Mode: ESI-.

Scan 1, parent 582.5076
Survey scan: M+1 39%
237.221  0.142 (C16H29O-) / 254.248  0.049 (C16H32NO-) / 263.237  0.044 (C18H31O-) / 280.263  0.272 (C18H34NO-) / 488.482  0.042 (C33H62NO- loss of C2H6O4) / 506.492  0.049 (C33H64NO2- loss of C2H4O3) / 536.502  1.000 (C34H66NO3- loss of CH2O2)
Ion formula C35H68NO5-; adduct and structure open. Class: Sphingolipids. Elutes at 7.7 min. Collision energy 35.

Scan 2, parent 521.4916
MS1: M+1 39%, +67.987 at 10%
112.985  0.126 / 248.899  0.026 / 248.959  0.042 / 253.216  0.251 (C16H29O2-) / 255.232  0.426 (C16H31O2-) / 263.273  0.018 (C19H35-) / 281.247  0.143 (C18H33O2-) / 316.946  0.031 / 386.306  0.018 / 475.407  0.025 / 521.492  1.000 (C34H65O3- precursor)
Likely formula C34H66O3 ([M-H]-, ion C34H65O3-). Elutes at 7.6 min. Collision energy 35.
Possible structures for C34H66O3 [M-H]- (probability): [(Z,12R)-12-hydroxyoctadec-9-enyl] hexadecanoate, CCCCCCCCCCCCCCCC(=O)OCCCCCCCCC=CCC(O)CCCCCC (0.20); 16-hydroxyhexadecyl (Z)-octadec-9-enoate, CCCCCCCCC=CCCCCCCCC(=O)OCCCCCCCCCCCCCCCCO (0.10); 18-hydroxyoctadecyl (Z)-hexadec-9-enoate, CCCCCCC=CCCCCCCCC(=O)OCCCCCCCCCCCCCCCCCCO (0.08); hexadecyl (Z,12R)-12-hydroxyoctadec-9-enoate, CCCCCCCCCCCCCCCCOC(=O)CCCCCCCC=CCC(O)CCCCCC (0.06); other (0.56)

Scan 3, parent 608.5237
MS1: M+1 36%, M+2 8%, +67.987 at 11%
122.846  0.053 / 158.890  0.043 / 173.913  0.054 / 205.896  0.055 / 263.236  0.091 (C18H31O-) / 277.195  0.047 (C21H25-) / 306.279  0.249 (C20H36NO-) / 308.294  0.073 (C20H38NO-) / 343.094  0.043 / 562.518  1.000 (C36H68NO3- loss of CH2O2)
Ion formula C37H70NO5-; adduct and structure open. Elutes at 7.8 min. Collision energy 35.

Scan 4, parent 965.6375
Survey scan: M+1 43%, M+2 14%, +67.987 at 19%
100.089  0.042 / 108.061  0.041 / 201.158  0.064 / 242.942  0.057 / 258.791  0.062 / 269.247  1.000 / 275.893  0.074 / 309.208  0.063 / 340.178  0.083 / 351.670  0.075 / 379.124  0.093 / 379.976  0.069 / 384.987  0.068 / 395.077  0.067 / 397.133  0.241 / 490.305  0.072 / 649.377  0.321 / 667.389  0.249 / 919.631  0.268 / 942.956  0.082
Unassigned. Elutes at 7.7 min. Collision energy 35.

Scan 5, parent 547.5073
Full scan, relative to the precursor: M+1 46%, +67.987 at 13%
251.117  0.041 / 253.216  0.062 (C16H29O2-) / 255.232  0.112 (C16H31O2-) / 279.887  0.041 / 281.247  0.583 (C18H33O2-) / 410.667  0.043 / 473.763  0.040 / 547.507  1.000 (C36H67O3- precursor)
Likely formula C36H68O3 ([M-H]-, ion C36H67O3-). Elutes at 7.6 min. Collision energy 35.

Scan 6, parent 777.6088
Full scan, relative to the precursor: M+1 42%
100.969  0.044 / 107.984  0.062 (CH3NO3P-) / 168.042  0.116 (C4H11NO4P-) / 199.803  0.069 / 267.115  0.080 / 566.493  0.075 (C31H69NO5P-) / 644.953  0.073 / 717.588  1.000 (C40H82N2O6P- loss of C2H4O2)
Level 3: SM 36:0;O2 | C41H85N2O6P | [M+HCOO]-. Only the total of carbons and double bonds is known. Elutes at 7.8 min. Collision energy 35.

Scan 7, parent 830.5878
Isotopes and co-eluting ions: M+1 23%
89.933  0.049 / 128.171  0.089 / 143.098  0.088 / 151.066  0.089 / 158.096  0.096 (C11H12N-) / 168.031  0.124 / 253.713  0.113 / 279.231  0.467 (C18H31O2-) / 281.247  0.338 (C18H33O2-) / 283.263  0.128 (C18H35O2-) / 491.562  0.120 / 508.228  0.111 (C22H39NO10P-) / 598.772  0.127 / 721.863  0.118 / 770.567  1.000 (C43H81NO8P- loss of C2H4O2)
phosphatidylcholine; PC 36:2; C44H84NO8P; [M+HCOO]-. Elutes at 7.7 min. Collision energy 35.

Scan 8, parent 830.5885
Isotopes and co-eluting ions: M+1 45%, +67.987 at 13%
281.247  1.000 (C18H33O2-) / 770.567  0.746 (C43H81NO8P- loss of C2H4O2)
Head-group and chain ions give phosphatidylcholine: PC 18:1_18:1, C44H84NO8P, [M+HCOO]-. Chain lengths come from the fragments; sn-positions and double-bond positions are open. Elutes at 7.6 min. Collision energy 35.

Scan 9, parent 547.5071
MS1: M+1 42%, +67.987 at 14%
253.215  0.124 (C16H29O2-) / 255.232  0.084 (C16H31O2-) / 281.247  0.815 (C18H33O2-) / 547.507  1.000 (C36H67O3- precursor)
Likely formula C36H68O3 ([M-H]-, ion C36H67O3-). Elutes at 7.6 min. Collision energy 35.

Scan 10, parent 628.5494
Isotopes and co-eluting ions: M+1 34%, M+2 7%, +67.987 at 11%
84.045  0.108 (C4H6NO-) / 253.253  0.073 (C17H33O-) / 296.332  0.042 (C20H42N-) / 308.294  0.184 (C20H38NO-) / 314.305  0.055 (C19H40NO2-) / 324.289  0.180 (C20H38NO2-) / 356.315  1.000 (C21H42NO3-) / 582.544  0.405 (C36H72NO4- loss of CH2O2)
Ion formula C37H74NO6-; adduct and structure open. Class: Sphingolipids. Elutes at 7.7 min. Collision energy 35.

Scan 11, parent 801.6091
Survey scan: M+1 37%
107.890  0.042 / 167.028  0.056 / 168.042  0.176 (C4H11NO4P-) / 256.913  0.071 / 292.987  0.062 / 356.697  0.069 / 409.132  0.066 / 741.588  1.000 (C42H82N2O6P- loss of C2H4O2)
sphingomyelin; SM 38:2;O2; C43H85N2O6P; [M+HCOO]-. Elutes at 7.6 min. Collision energy 35.

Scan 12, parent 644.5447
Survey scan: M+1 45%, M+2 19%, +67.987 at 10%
253.252  0.130 (C17H33O-) / 255.231  0.050 (C16H31O2-) / 299.257  0.131 (C18H35O3-) / 342.299  0.096 (C20H40NO3-) / 354.299  0.047 (C21H40NO3-) / 508.325  0.130 / 598.373  0.126 / 598.426  0.056 / 598.539  1.000 (C36H72NO5- loss of CH2O2)
Ion formula C37H74NO7-; adduct and structure open. Class: Sphingolipids. Elutes at 7.8 min. Collision energy 35.

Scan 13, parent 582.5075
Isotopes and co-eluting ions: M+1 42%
174.955  0.069 / 237.221  0.077 (C16H29O-) / 280.263  0.135 (C18H34NO-) / 336.325  0.111 (C22H42NO-) / 488.483  0.045 (C33H62NO- loss of C2H6O4) / 506.493  0.058 (C33H64NO2- loss of C2H4O3) / 536.503  1.000 (C34H66NO3- loss of CH2O2)
Ion formula C35H68NO5-; adduct and structure open. Class: Sphingolipids. Elutes at 7.8 min. Collision energy 35.

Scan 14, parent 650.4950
112.985  1.000 (C2H2NaO4-) / 174.955  0.062 / 250.025  0.048 / 323.693  0.055 / 368.256  0.050 / 455.160  0.060 / 558.473  0.052 (C32H64NO6- loss of C4H5NaO) / 621.860  0.054
Ion formula C36H69NNaO7-; adduct and structure open. This ion alone may not settle the call. Elutes at 7.7 min. Collision energy 35.

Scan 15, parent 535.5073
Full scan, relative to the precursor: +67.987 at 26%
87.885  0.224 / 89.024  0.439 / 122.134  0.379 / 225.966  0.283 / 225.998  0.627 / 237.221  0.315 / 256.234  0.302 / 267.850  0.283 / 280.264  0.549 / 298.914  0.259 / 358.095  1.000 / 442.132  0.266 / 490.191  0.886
Not annotated. Elutes at 7.8 min. Collision energy 35.

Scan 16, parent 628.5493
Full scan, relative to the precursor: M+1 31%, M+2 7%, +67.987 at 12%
84.045  0.181 (C4H6NO-) / 93.089  0.060 / 104.906  0.053 / 199.835  0.056 / 202.900  0.050 / 253.252  0.143 (C17H33O-) / 308.294  0.171 (C20H38NO-) / 324.288  0.153 (C20H38NO2-) / 354.181  0.062 / 356.315  1.000 (C21H42NO3-) / 573.754  0.051 / 582.543  0.452 (C36H72NO4- loss of CH2O2)
Ion formula C37H74NO6-; adduct and structure open. Class: Sphingolipids. Elutes at 7.8 min. Collision energy 35.

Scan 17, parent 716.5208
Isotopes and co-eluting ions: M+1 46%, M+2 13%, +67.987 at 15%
255.233  0.930 (C16H31O2-) / 281.249  0.763 (C18H33O2-) / 716.526  1.000 (C39H75NO8P- precursor)
phosphatidylethanolamine; PE 16:0_18:1; C39H76NO8P; [M-H]-. Chain lengths come from the fragments; sn-positions and double-bond positions are open. Elutes at 7.6 min. Collision energy 35.

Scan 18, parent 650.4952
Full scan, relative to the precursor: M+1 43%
112.985  1.000 (C2H2NaO4-) / 174.955  0.053 / 242.942  0.045 / 310.929  0.058 / 372.309  0.042 (C21H42NO4-) / 604.274  0.050 / 612.556  0.048
Ion formula C36H69NNaO7-; adduct and structure open. This ion alone may not settle the call. Elutes at 7.8 min. Collision energy 35.

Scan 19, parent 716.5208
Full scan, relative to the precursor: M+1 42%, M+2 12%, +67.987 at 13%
253.216  0.089 (C16H29O2-) / 255.232  0.619 (C16H31O2-) / 281.248  0.814 (C18H33O2-) / 452.274  0.033 (C21H43NO7P-) / 716.520  1.000 (C39H75NO8P- precursor)
Ion formula C39H75NO8P-; adduct and structure open. Class: Glycerophospholipids. Elutes at 7.7 min. Collision energy 35.

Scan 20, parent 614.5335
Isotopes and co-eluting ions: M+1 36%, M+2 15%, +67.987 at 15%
239.236  0.070 (C16H31O-) / 342.299  0.057 (C20H40NO3-) / 568.528  1.000 (C35H70NO4- loss of CH2O2)
Ion formula C36H72NO6-; adduct and structure open. Class: Sphingolipids. Elutes at 7.6 min. Collision energy 35.

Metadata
Organism or sample type: Homo sapiens
Instrument: Obitrap ID-X Tribrid
Method: HILIC, negative ESI, metabolomics
Time: 219 days post-mortem
Decomposition stage: Skeletonised
Clinical group: deceased body donor
Material: tibial bone
Project: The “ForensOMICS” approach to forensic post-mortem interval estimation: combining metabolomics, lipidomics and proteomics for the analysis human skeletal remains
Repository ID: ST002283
